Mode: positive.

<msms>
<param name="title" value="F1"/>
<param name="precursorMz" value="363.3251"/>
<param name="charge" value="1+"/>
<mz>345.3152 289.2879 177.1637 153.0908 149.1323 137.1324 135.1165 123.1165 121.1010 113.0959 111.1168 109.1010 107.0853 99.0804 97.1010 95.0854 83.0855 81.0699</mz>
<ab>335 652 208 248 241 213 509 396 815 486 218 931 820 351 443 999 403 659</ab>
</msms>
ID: No confident match or formula. RT = 431 s

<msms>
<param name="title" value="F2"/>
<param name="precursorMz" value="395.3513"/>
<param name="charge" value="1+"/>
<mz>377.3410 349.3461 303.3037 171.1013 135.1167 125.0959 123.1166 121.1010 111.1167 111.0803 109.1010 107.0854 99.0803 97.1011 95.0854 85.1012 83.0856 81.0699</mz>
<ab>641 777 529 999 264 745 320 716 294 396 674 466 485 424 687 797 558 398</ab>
<ion>"C25H45O2+ (H2O lost)" "C24H45O+ (CH2O2 lost)" "C22H39+ (C3H8O3 lost)" "C9H15O3+" "C10H15+" "C8H13O+" "C9H15+" "C9H13+" "C8H15+" "C7H11O+" "C8H13+" "C8H11+" "C6H11O+" "C7H13+" "C7H11+" "C6H13+" "C6H11+" "C6H9+"</ion>
</msms>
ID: The ion is C25H47O3+. RT = 437 s

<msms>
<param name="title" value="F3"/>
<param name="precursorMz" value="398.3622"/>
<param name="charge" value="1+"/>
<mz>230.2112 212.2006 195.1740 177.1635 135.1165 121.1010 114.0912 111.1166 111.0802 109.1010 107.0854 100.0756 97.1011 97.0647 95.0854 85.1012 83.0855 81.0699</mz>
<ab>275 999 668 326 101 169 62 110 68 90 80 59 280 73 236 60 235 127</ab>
<ion>"C13H28NO2+" "C13H26NO+" "C13H23O+" "C13H21+" "C10H15+" "C9H13+" "C6H12NO+" "C8H15+" "C7H11O+" "C8H13+" "C8H11+" "C5H10NO+" "C7H13+" "C6H9O+" "C7H11+" "C6H13+" "C6H11+" "C6H9+"</ion>
</msms>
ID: Likely formula C24H47NO3 ([M+H]+, ion C24H48NO3+). RT = 434 s.
Ranked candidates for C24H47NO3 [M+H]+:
  0.11 CCCCCCCCCCC(=O)OC(CCCCCCCCCC)CC(N)=O (in silico)
  0.89 not listed

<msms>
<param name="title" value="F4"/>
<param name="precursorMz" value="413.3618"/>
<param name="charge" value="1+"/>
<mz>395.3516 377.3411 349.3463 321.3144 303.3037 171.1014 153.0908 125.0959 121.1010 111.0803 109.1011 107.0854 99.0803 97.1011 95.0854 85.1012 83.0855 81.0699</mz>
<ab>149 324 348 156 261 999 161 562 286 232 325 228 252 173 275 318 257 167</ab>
<ion>"C25H47O3+ (H2O lost)" "C25H45O2+ (2 H2O lost)" "C24H45O+ (CH2O2 + H2O lost)" "C22H41O+ (C3H8O3 lost)" "C22H39+" "C9H15O3+" "C9H13O2+" "C8H13O+" "C9H13+" "C7H11O+" "C8H13+" "C8H11+" "C6H11O+" "C7H13+" "C7H11+" "C6H13+" "C6H11+" "C6H9+"</ion>
</msms>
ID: Likely formula C25H48O4 ([M+H]+, ion C25H49O4+). RT = 437 s

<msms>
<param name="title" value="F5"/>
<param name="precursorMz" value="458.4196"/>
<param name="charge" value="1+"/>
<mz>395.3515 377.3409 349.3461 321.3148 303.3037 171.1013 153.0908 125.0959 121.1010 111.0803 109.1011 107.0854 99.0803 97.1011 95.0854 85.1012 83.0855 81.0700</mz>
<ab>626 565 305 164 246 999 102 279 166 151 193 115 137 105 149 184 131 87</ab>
<ion>"C25H47O3+ (C2H9NO lost)" "C25H45O2+ (C2H11NO2 lost)" "C24H45O+" "" "" "C9H15O3+" "C9H13O2+" "C8H13O+" "C9H13+" "C7H11O+" "C8H13+" "C8H11+" "C6H11O+" "C7H13+" "C7H11+" "C6H13+" "C6H11+" "C6H9+"</ion>
</msms>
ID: Likely formula C27H52O4 ([M+NH4]+, ion C27H56NO4+). RT = 437 s

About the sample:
Source: Homo sapiens
Instrument: Q Exactive
Preparation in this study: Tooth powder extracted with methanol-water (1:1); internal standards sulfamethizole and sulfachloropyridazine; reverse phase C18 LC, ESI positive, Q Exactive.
This injection: material: tooth powder; method: C18 reverse phase, ESI positive, Q Exactive; extract: methanol-water (1:1); clinical group: no disease reported
Data set: phase2 1000 teeth
Tags: Teeth, Stains
Repository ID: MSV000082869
